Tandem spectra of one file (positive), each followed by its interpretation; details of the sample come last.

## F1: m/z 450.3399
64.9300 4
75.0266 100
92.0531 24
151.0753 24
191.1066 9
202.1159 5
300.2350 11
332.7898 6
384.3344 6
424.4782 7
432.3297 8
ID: Likely formula C27H47NO2S ([M+H]+, ion C27H48NO2S+). Confidence 0.96. Retention time: 6.9 min.
Structure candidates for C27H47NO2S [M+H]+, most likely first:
- CSCCNC(=O)CCC(C)C1CCC2C3CCC4CC(O)CCC4(C)C3CCC12C (in silico) 0.21
- not listed 0.79
Fragment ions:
- 75.0266 C3H7S+
- 92.0531 C3H10NS+
- 151.0753 C9H11O2+
- 191.1066 C12H15O2+
- 300.2350 C17H34NOS+
- 432.3297 C27H46NOS+ (loss of H2O)

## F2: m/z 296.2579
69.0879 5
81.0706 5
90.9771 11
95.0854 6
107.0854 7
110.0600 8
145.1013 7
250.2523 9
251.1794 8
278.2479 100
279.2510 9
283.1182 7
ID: Likely formula C18H33NO2 ([M+H]+, ion C18H34NO2+). Confidence 0.81. Retention time: 6.7 min.
Fragment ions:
- 81.0706 C6H9+
- 95.0854 C7H11+
- 107.0854 C8H11+
- 110.0600 C6H8NO+
- 145.1013 C11H13+
- 250.2523 C17H32N+ (loss of CH2O2)
- 278.2479 C18H32NO+ (loss of H2O)

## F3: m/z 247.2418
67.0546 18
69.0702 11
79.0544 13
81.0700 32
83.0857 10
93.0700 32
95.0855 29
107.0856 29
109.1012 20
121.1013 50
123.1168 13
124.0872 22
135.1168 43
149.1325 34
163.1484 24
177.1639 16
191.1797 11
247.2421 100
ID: The ion is C18H31+. Confidence 1.00. Retention time: 6.9 min.
Fragment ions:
- 67.0546 C5H7+
- 69.0702 C5H9+
- 79.0544 C6H7+
- 81.0700 C6H9+
- 83.0857 C6H11+
- 93.0700 C7H9+
- 95.0855 C7H11+
- 107.0856 C8H11+
- 109.1012 C8H13+
- 121.1013 C9H13+
- 123.1168 C9H15+
- 135.1168 C10H15+
- 149.1325 C11H17+ (loss of C7H14)
- 163.1484 C12H19+ (loss of C6H12)
- 177.1639 C13H21+ (loss of C5H10)
- 191.1797 C14H23+ (loss of C4H8)
- 247.2421 C18H31+ precursor

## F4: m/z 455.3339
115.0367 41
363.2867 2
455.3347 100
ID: Likely formula C24H48O6 ([M+Na]+, ion C24H48NaO6+). Class: Fatty Acyls. Confidence 1.00. Retention time: 7.0 min.
Fragment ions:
- 115.0367 C3H8NaO3+
- 363.2867 C21H40NaO3+ (loss of C3H8O3)
- 455.3347 C24H48NaO6+ precursor

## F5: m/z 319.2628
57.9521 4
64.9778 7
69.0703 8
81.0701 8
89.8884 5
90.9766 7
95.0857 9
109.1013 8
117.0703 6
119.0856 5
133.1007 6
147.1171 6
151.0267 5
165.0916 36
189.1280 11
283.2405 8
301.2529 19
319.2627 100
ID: Likely formula C21H34O2 ([M+H]+, ion C21H35O2+). Confidence 0.80. Retention time: 7.8 min.
Structure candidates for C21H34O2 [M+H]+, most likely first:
- 3alpha-hydroxy-5alpha-pregnan-20-one, CC(=O)C1CCC2C3CCC4CC(O)CCC4(C)C3CCC12C 0.22
- CC(O)C1C(O)CC2C3CC=C4CCCCC4(C)C3CCC21C 0.18
- CCC12CCC(O)CC1CCC1C2CCC2(C)C1CCC21CO1 0.07
- CC(=O)C1CCC2C3CCC4CCC(O)CC4(C)C3CCC12C 0.05
- not listed 0.48
Fragment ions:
- 69.0703 C5H9+
- 81.0701 C6H9+
- 95.0857 C7H11+
- 109.1013 C8H13+
- 117.0703 C9H9+
- 119.0856 C9H11+
- 133.1007 C10H13+
- 147.1171 C11H15+
- 165.0916 C10H13O2+
- 189.1280 C13H17O+
- 301.2529 C21H33O+ (loss of H2O)
- 319.2627 C21H35O2+ precursor

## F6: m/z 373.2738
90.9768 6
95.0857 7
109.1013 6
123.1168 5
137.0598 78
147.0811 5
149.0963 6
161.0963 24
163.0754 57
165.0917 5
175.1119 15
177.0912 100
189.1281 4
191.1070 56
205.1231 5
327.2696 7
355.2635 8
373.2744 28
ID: The ion is C24H37O3+. Confidence 0.99. Retention time: 7.1 min.
Fragment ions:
- 95.0857 C7H11+
- 109.1013 C8H13+
- 123.1168 C9H15+
- 137.0598 C8H9O2+
- 147.0811 C10H11O+
- 149.0963 C10H13O+
- 161.0963 C11H13O+
- 163.0754 C10H11O2+
- 165.0917 C10H13O2+
- 175.1119 C12H15O+
- 177.0912 C11H13O2+
- 189.1281 C13H17O+
- 191.1070 C12H15O2+
- 205.1231 C13H17O2+
- 327.2696 C23H35O+ (loss of CH2O2)
- 355.2635 C24H35O2+ (loss of H2O)
- 373.2744 C24H37O3+ precursor

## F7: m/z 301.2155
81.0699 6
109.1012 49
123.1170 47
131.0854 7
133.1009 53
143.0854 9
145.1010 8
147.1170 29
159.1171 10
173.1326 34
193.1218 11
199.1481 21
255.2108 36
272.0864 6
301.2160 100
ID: The ion is C20H29O2+. Class: Prenol lipids. Confidence 1.00. Retention time: 6.9 min.
Fragment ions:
- 81.0699 C6H9+
- 109.1012 C8H13+
- 123.1170 C9H15+
- 131.0854 C10H11+
- 133.1009 C10H13+
- 143.0854 C11H11+
- 145.1010 C11H13+
- 147.1170 C11H15+
- 159.1171 C12H15+
- 173.1326 C13H17+
- 193.1218 C12H17O2+
- 199.1481 C15H19+
- 255.2108 C19H27+ (loss of CH2O2)
- 301.2160 C20H29O2+ precursor

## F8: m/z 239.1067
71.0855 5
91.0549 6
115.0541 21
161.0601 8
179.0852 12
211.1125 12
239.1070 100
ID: The ion is C16H15O2+. Confidence 1.00. Retention time: 6.6 min.
Fragment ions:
- 91.0549 C7H7+
- 115.0541 C9H7+
- 161.0601 C10H9O2+ (loss of C6H6)
- 179.0852 C14H11+ (loss of C2H4O2)
- 211.1125 C15H15O+ (loss of CO)
- 239.1070 C16H15O2+ precursor

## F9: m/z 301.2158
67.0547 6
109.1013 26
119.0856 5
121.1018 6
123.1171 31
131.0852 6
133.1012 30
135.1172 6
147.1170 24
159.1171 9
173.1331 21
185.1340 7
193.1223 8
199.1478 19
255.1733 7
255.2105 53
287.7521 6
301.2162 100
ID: The ion is C20H29O2+. Confidence 1.00. Retention time: 7.4 min.
Fragment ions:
- 67.0547 C5H7+
- 109.1013 C8H13+
- 119.0856 C9H11+
- 121.1018 C9H13+
- 123.1171 C9H15+
- 131.0852 C10H11+
- 133.1012 C10H13+
- 135.1172 C10H15+
- 147.1170 C11H15+
- 159.1171 C12H15+
- 173.1331 C13H17+
- 193.1223 C12H17O2+
- 199.1478 C15H19+
- 255.2105 C19H27+ (loss of CH2O2)
- 301.2162 C20H29O2+ precursor

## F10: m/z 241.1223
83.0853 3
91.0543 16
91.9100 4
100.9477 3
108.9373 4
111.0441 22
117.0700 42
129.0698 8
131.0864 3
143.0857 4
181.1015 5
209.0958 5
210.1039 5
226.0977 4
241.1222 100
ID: The ion is C16H17O2+. Confidence 1.00. Retention time: 6.5 min.
Fragment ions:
- 83.0853 C6H11+
- 91.0543 C7H7+
- 111.0441 C6H7O2+
- 117.0700 C9H9+
- 129.0698 C10H9+
- 131.0864 C10H11+
- 143.0857 C11H11+ (loss of C5H6O2)
- 181.1015 C14H13+ (loss of C2H4O2)
- 209.0958 C15H13O+ (loss of CH4O)
- 210.1039 C15H14O+•
- 241.1222 C16H17O2+ precursor

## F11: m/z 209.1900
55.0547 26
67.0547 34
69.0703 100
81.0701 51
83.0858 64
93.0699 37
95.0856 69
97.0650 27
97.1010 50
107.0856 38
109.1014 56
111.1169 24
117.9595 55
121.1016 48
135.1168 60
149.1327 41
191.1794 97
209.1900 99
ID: The ion is C14H25O+. Class: Fatty Acyls. Confidence 1.00. Retention time: 7.0 min.
Fragment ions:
- 55.0547 C4H7+
- 67.0547 C5H7+
- 69.0703 C5H9+
- 81.0701 C6H9+
- 83.0858 C6H11+
- 93.0699 C7H9+
- 95.0856 C7H11+
- 97.0650 C6H9O+
- 97.1010 C7H13+
- 107.0856 C8H11+
- 109.1014 C8H13+
- 111.1169 C8H15+ (loss of C6H10O)
- 121.1016 C9H13+ (loss of C5H12O)
- 135.1168 C10H15+ (loss of C4H10O)
- 149.1327 C11H17+ (loss of C3H8O)
- 191.1794 C14H23+ (loss of H2O)
- 209.1900 C14H25O+ precursor

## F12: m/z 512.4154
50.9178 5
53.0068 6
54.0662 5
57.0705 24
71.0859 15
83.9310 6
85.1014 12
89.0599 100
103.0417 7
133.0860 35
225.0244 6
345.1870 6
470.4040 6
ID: Likely formula C26H54O8 ([M+NH4]+, ion C26H58NO8+). Confidence 0.94. Retention time: 7.1 min.
Structure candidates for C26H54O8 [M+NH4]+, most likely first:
- Dodecylheptaglycol, CCCCCCCCCCCCOCCOCCOCCOCCOCCOCCOCCO 0.53
- not listed 0.47
Fragment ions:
- 57.0705 C4H9+
- 71.0859 C5H11+
- 85.1014 C6H13+
- 89.0599 C4H9O2+
- 133.0860 C6H13O3+

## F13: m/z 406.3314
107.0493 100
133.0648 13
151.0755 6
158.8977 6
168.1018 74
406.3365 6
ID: Likely formula C25H43NO3 ([M+H]+, ion C25H44NO3+). Class: Benzene and substituted derivatives. Confidence 1.00. Retention time: 7.3 min.
Structure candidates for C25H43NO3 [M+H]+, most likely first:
- CCCCCCCCCCCCCCCC(=O)NC(CO)Cc1ccc(O)cc1 (in silico) 0.17
- not listed 0.83
Fragment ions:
- 107.0493 C7H7O+
- 133.0648 C9H9O+
- 151.0755 C9H11O2+
- 168.1018 C9H14NO2+
- 406.3365 C25H44NO3+ precursor

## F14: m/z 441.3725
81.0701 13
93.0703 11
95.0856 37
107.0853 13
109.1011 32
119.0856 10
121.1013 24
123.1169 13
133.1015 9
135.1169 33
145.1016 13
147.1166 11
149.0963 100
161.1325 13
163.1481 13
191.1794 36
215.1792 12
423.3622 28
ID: The ion is C30H49O2+. Confidence 1.00. Retention time: 6.4 min.
Fragment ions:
- 81.0701 C6H9+
- 93.0703 C7H9+
- 95.0856 C7H11+
- 107.0853 C8H11+
- 109.1011 C8H13+
- 119.0856 C9H11+
- 121.1013 C9H13+
- 123.1169 C9H15+
- 133.1015 C10H13+
- 135.1169 C10H15+
- 145.1016 C11H13+
- 147.1166 C11H15+
- 149.0963 C10H13O+
- 161.1325 C12H17+
- 163.1481 C12H19+
- 191.1794 C14H23+
- 215.1792 C16H23+
- 423.3622 C30H47O+ (loss of H2O)

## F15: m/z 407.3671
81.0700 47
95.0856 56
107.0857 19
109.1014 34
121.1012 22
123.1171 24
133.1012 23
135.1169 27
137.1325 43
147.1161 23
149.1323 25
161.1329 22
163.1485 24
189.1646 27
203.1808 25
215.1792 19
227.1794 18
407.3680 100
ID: The ion is C30H47+. Confidence 0.97. Retention time: 7.8 min.
Fragment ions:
- 81.0700 C6H9+
- 95.0856 C7H11+
- 107.0857 C8H11+
- 109.1014 C8H13+
- 121.1012 C9H13+
- 123.1171 C9H15+
- 133.1012 C10H13+
- 135.1169 C10H15+
- 137.1325 C10H17+
- 147.1161 C11H15+
- 149.1323 C11H17+
- 161.1329 C12H17+
- 163.1485 C12H19+
- 189.1646 C14H21+
- 215.1792 C16H23+
- 227.1794 C17H23+
- 407.3680 C30H47+ precursor

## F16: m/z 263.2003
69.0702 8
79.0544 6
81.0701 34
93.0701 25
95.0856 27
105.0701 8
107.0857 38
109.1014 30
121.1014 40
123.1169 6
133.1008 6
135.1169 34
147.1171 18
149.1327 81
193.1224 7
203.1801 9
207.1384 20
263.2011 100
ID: The ion is C17H27O2+. Confidence 1.00. Retention time: 6.7 min.
Fragment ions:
- 69.0702 C5H9+
- 79.0544 C6H7+
- 81.0701 C6H9+
- 93.0701 C7H9+
- 95.0856 C7H11+
- 105.0701 C8H9+
- 107.0857 C8H11+
- 109.1014 C8H13+
- 121.1014 C9H13+
- 123.1169 C9H15+
- 133.1008 C10H13+
- 135.1169 C10H15+
- 147.1171 C11H15+
- 149.1327 C11H17+
- 193.1224 C12H17O2+ (loss of C5H10)
- 203.1801 C15H23+ (loss of C2H4O2)
- 207.1384 C13H19O2+ (loss of C4H8)
- 263.2011 C17H27O2+ precursor

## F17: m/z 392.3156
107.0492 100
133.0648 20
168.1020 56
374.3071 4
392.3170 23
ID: Likely formula C24H41NO3 ([M+H]+, ion C24H42NO3+). Class: Benzene and substituted derivatives. Confidence 0.99. Retention time: 7.0 min.
Structure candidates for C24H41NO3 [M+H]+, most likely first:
- CCCCCCCCCCCCCCC(=O)NC(CO)Cc1ccc(O)cc1 (in silico) 0.16
- not listed 0.84
Fragment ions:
- 107.0492 C7H7O+
- 133.0648 C9H9O+
- 168.1020 C9H14NO2+
- 374.3071 C24H40NO2+ (loss of H2O)
- 392.3170 C24H42NO3+ precursor

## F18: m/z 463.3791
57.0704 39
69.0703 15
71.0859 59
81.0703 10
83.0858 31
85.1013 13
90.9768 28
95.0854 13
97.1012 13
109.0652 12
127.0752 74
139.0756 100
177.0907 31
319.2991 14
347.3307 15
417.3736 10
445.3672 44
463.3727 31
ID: The ion is C29H51O4+. Confidence 0.98. Retention time: 9.2 min.
Fragment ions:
- 57.0704 C4H9+
- 69.0703 C5H9+
- 71.0859 C5H11+
- 81.0703 C6H9+
- 83.0858 C6H11+
- 85.1013 C6H13+
- 95.0854 C7H11+
- 97.1012 C7H13+
- 109.0652 C7H9O+
- 127.0752 C7H11O2+
- 139.0756 C8H11O2+
- 177.0907 C11H13O2+
- 319.2991 C22H39O+
- 347.3307 C24H43O+
- 417.3736 C28H49O2+ (loss of CH2O2)
- 445.3672 C29H49O3+ (loss of H2O)

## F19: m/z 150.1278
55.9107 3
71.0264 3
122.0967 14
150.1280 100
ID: The ion is C10H16N+. Confidence 1.00. Retention time: 11.7 min.
Fragment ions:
- 122.0967 C8H12N+ (loss of C2H4)
- 150.1280 C10H16N+ precursor

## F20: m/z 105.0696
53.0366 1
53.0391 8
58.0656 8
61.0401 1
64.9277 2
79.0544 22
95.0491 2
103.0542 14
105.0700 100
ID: The ion is C8H9+. Confidence 1.00. Retention time: 7.5 min.
Fragment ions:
- 53.0391 C4H5+ (loss of C4H4)
- 79.0544 C6H7+ (loss of C2H2)
- 105.0700 C8H9+ precursor

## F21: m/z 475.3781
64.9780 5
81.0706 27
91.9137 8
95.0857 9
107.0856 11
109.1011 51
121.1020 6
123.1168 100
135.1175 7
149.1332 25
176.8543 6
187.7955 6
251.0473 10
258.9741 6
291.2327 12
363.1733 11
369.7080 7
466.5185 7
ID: The ion is C30H51O4+. Confidence 0.98. Retention time: 8.0 min.
Fragment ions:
- 81.0706 C6H9+
- 95.0857 C7H11+
- 107.0856 C8H11+
- 109.1011 C8H13+
- 121.1020 C9H13+
- 123.1168 C9H15+
- 135.1175 C10H15+
- 149.1332 C11H17+
- 291.2327 C19H31O2+

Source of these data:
Species: Rattus norvegicus
Instrument: Q Exactive
Preparation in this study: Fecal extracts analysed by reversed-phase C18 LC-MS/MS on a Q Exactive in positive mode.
Setting: normal light-dark cycle
Material: feces
Treatment: control diet
Study: ONR Primary - Rat - fecal
